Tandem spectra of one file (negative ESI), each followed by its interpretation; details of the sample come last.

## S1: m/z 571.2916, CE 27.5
- over 60%: 59.014 [C2H3O2-]
- up to 5%: 151.040 413.198
Assignment: Best ion formula, uncertain: C32H43O9-. (p = 0.68).
Ranked candidates for C32H44O9 [M-H]-: CC(=O)OC1C(=O)C2=C(C(O)CC3C2(C)CCC(O)C3(C)C)C2(C)C(=O)CC(C(C)=CC(=O)CC(C)C(=O)O)C12C 0.14; none of these 0.86

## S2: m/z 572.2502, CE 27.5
- over 60%: 133.030 [C8H5O2-]
- 25 to 60%: 177.019 [C9H5O4-] 440.208 [C25H30NO6-] 178.027 [C9H6O4-•]
- 5 to 25%: 105.035 [C7H5O-] 134.038 [C8H6O2-•] 135.045 [C8H7O2-] 179.035 [C9H7O4-] 137.025 [C7H5O3-] 572.250 [C30H38NO10- (precursor)]
- up to 5%: 95.050 [C6H7O-] 441.211 77.040 139.040
Assignment: Ion C30H38NO10-; neutral C30H39NO10, RDBE 12; structure open.

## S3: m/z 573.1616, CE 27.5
- over 60%: 369.098 [C20H17O7-]
- 5 to 25%: 108.022 [C6H4O2-•] 121.030 [C7H5O2-] 84.022 136.017 219.066 [C12H11O4-] 340.095 59.014 [C2H3O2-] 370.101 189.056 [C11H9O3-]
- up to 5%: 161.061 [C10H9O2-] 137.024 [C7H5O3-] 165.020 175.040
Assignment: Composition C28H29O13-; not identified further. (p = 0.91).

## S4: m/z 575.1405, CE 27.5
- over 60%: 111.009 [C5H3O3-] 85.030 [C4H5O2-] 193.051 [C10H9O4-] 134.037 [C8H6O2-•]
- 25 to 60%: 175.040 [C10H7O3-] 129.019 [C5H5O4-] 160.017 83.014 [C4H3O2-] 261.077 [C14H13O5-]
- 5 to 25%: 205.035 [C7H9O7-] 149.061 [C9H9O2-] 223.046 [C7H11O8-] 57.035 [C3H5O-] 399.092
Assignment: Likely formula C27H28O14 ([M-H]-, ion C27H27O14-). Likely class: Organooxygen compounds. (p = 1.00).

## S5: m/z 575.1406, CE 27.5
- over 60%: 111.009 [C5H3O3-] 85.030 [C4H5O2-] 134.038 [C8H6O2-•] 193.051 [C10H9O4-]
- 25 to 60%: 175.040 [C10H7O3-] 129.020 [C5H5O4-] 160.017 83.014 [C4H3O2-] 261.077 [C14H13O5-] 205.035 [C7H9O7-]
- 5 to 25%: 57.034 [C3H5O-] 149.061 [C9H9O2-] 399.093 [C17H19O11-] 223.046 [C7H11O8-]
Assignment: Likely formula C27H28O14 ([M-H]-, ion C27H27O14-). Likely class: Organooxygen compounds. (p = 1.00).

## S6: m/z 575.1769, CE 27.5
- over 60%: 371.113 [C20H19O7-]
- 25 to 60%: 341.103 [C19H17O6-] 191.071 [C11H11O3-] 353.103 [C20H17O6-]
- 5 to 25%: 165.019 [C8H5O4-] 190.063 [C11H10O3-•] 189.056 [C11H9O3-] 108.022 [C6H4O2-•] 136.017 [C7H4O3-•] 203.071 [C12H11O3-] 176.048 [C10H8O3-•] 205.087 [C12H13O3-] 151.040 [C8H7O3-] 85.030 [C4H5O2-]
Assignment: Composition C28H31O13-; not identified further. (p = 0.91).

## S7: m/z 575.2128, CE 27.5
- over 60%: 119.050 [C8H7O-] 163.040 [C9H7O3-]
- 25 to 60%: 575.213 [C29H35O12- (precursor)]
- 5 to 25%: 59.014 [C2H3O2-] 187.113 [C13H15O-] 411.166 [C20H27O9-]
- up to 5%: 161.097 [C11H13O-] 189.092 [C12H13O2-] 249.113 61.988 267.124 205.123 87.009 88.988
Assignment: Likely formula C29H36O12 ([M-H]-, ion C29H35O12-). (p = 0.96).

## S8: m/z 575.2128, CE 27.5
- over 60%: 119.050 [C8H7O-] 163.040 [C9H7O3-]
- 25 to 60%: 575.214 [C29H35O12- (precursor)]
- 5 to 25%: 59.014 [C2H3O2-] 411.166 [C20H27O9-] 187.113 [C13H15O-]
- up to 5%: 161.097 [C11H13O-] 249.113 173.046 189.092 93.035 205.123 267.123 87.009
Assignment: Likely formula C29H36O12 ([M-H]-, ion C29H35O12-). (p = 0.96).

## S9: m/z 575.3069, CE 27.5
- over 60%: 515.286 [C26H43O10- loss of C2H4O2]
- 25 to 60%: 71.014 [C3H3O2-]
- 5 to 25%: 59.014 [C2H3O2-] 101.024 [C4H5O3-] 61.988 383.241 73.030 [C3H5O2-] 113.025 [C5H5O3-] 85.029 [C4H5O2-] 89.024 [C3H5O3-] 161.046 [C6H9O5-] 516.287 99.009 [C4H3O3-]
- up to 5%: 191.056 [C7H11O6-]
Assignment: Composition C28H47O12-; not identified further. (p = 0.99).

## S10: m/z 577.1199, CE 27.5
- over 60%: 329.067 [C17H13O7-] 314.043 [C16H10O7-•] 59.014 [C2H3O2-]
- 25 to 60%: 61.988 299.020 355.119 [C20H19O6-]
- 5 to 25%: 313.036 [C16H9O7-] 85.029 [C4H5O2-] 340.095 167.035 [C8H7O4-] 121.030 [C7H5O2-] 125.025 [C6H5O3-] 270.017 164.983
Assignment: Composition C26H25O15-; not identified further. (p = 1.00).

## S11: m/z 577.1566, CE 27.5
- over 60%: 223.061 [C11H11O5-] 367.103 [C17H19O9-] 149.024 [C8H5O3-] 205.051 [C11H9O4-] 164.048 [C9H8O3-•] 190.027 [C10H6O4-•]
- 25 to 60%: 371.098 [C16H19O10-] 209.082 [C11H13O4-] 152.012 [C7H4O4-•] 108.022 [C6H4O2-•] 194.058 [C10H10O4-•] 179.035 [C9H7O4-]
- 5 to 25%: 85.030 [C4H5O2-] 175.004
Assignment: Likely formula C27H30O14 ([M-H]-, ion C27H29O14-). (p = 0.99).

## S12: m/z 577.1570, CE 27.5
- over 60%: 85.030 [C4H5O2-]
- 25 to 60%: 269.046 [C15H9O5-] 129.020 [C5H5O4-] 205.035 [C7H9O7-]
- 5 to 25%: 111.009 [C5H3O3-] 57.035 [C3H5O-] 71.014 [C3H3O2-] 88.988 [C2HO4-] 59.014 [C2H3O2-] 83.014 [C4H3O2-] 101.025 [C4H5O3-] 61.988 149.024 [C8H5O3-] 223.063
Assignment: Likely formula C27H30O14 ([M-H]-, ion C27H29O14-). (p = 0.97).

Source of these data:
Organism listed for the study: Zanthoxylum armatum
Mass spectrometer: Q Exactive
Title: Reference metabolome of Zanthoxylum armatum, several tissues, redundant spectra removed
